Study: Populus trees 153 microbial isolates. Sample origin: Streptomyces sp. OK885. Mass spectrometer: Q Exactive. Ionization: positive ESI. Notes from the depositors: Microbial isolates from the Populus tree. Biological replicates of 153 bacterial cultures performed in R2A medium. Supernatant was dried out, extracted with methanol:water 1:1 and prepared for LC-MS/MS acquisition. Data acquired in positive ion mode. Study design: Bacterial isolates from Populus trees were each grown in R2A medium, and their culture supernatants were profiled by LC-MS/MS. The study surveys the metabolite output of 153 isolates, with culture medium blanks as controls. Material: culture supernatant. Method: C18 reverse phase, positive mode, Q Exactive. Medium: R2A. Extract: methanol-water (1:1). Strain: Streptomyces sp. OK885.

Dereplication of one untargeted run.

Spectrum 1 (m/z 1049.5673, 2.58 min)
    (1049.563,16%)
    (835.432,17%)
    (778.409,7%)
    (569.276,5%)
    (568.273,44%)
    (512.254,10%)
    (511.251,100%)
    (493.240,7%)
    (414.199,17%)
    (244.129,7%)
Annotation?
Unknown.

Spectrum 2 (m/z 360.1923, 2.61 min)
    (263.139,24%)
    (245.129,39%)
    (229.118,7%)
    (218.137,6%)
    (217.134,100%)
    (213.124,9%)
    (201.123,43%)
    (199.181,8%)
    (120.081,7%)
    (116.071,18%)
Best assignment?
C19H26N3O4+; most likely C19H25N3O4 as [M+H]+. No structure assigned. Class: Polypeptides. Confidence 0.95.
Ranked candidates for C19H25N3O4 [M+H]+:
  Pro-Phe-Pro, O=C(NC(Cc1ccccc1)C(=O)N1CCCC1C(=O)O)C1CCCN1, p=46%
  Phe-Pro-Pro, NC(Cc1ccccc1)C(=O)N1CCCC1C(=O)N1CCCC1C(=O)O, p=19%
  something else, p=35%
Assigned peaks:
  263.139 C14H19N2O3+ loss of C5H7NO
  245.129 C14H17N2O2+ loss of C5H9NO2
  229.118 C10H17N2O4+ loss of C9H9N
  217.134 C13H17N2O+ loss of C6H9NO3
  213.124 C10H17N2O3+ loss of C9H9NO
  201.123 C9H17N2O3+ loss of C10H9NO
  116.071 C5H10NO2+

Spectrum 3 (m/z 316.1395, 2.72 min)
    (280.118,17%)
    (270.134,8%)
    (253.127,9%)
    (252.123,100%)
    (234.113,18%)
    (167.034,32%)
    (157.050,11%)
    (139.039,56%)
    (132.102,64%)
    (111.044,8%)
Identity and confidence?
C14H22NO7+; most likely C14H21NO7 as [M+H]+. No structure assigned. Class: Carboxylic acids and derivatives. Confidence 0.98.
Assigned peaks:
  280.118 C14H18NO5+ loss of 2 H2O
  270.134 C13H20NO5+ loss of CH2O2
  252.123 C13H18NO4+ loss of CH2O2 + H2O
  234.113 C13H16NO3+ loss of CH6O4
  167.034 C8H7O4+ loss of C6H15NO3
  157.050 C7H9O4+ loss of C7H13NO3
  139.039 C7H7O3+ loss of C7H15NO4
  132.102 C6H14NO2+ loss of C8H8O5
  111.044 C6H7O2+

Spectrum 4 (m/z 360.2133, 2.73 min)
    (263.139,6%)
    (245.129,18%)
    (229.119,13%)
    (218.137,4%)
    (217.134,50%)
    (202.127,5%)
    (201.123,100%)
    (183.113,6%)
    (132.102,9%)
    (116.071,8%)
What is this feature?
C16H30N3O6+; most likely C16H29N3O6 as [M+H]+. No structure assigned. Confidence 0.99.
Assigned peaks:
  263.139 C14H19N2O3+ loss of C2H11NO3
  245.129 C14H17N2O2+ loss of C2H13NO4
  229.119 C10H17N2O4+ loss of C6H13NO2
  217.134 C13H17N2O+ loss of C3H13NO5
  201.123 C9H17N2O3+ loss of C7H13NO3
  183.113 C9H15N2O2+ loss of C7H15NO4
  132.102 C6H14NO2+
  116.071 C5H10NO2+

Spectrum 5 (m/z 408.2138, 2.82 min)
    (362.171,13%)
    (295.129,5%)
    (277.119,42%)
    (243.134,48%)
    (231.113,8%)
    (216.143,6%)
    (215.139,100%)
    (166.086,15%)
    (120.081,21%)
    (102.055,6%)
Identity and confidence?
C20H30N3O6+; most likely C20H29N3O6 as [M+H]+. No structure assigned. Confidence 0.98.
Assigned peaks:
  362.171 C18H24N3O5+ loss of C2H6O
  295.129 C14H19N2O5+ loss of C6H11NO
  277.119 C14H17N2O4+ loss of C6H13NO2
  243.134 C11H19N2O4+ loss of C9H11NO2
  231.113 C13H15N2O2+ loss of C7H15NO4
  215.139 C10H19N2O3+ loss of C10H11NO3
  166.086 C9H12NO2+
  102.055 C4H8NO2+
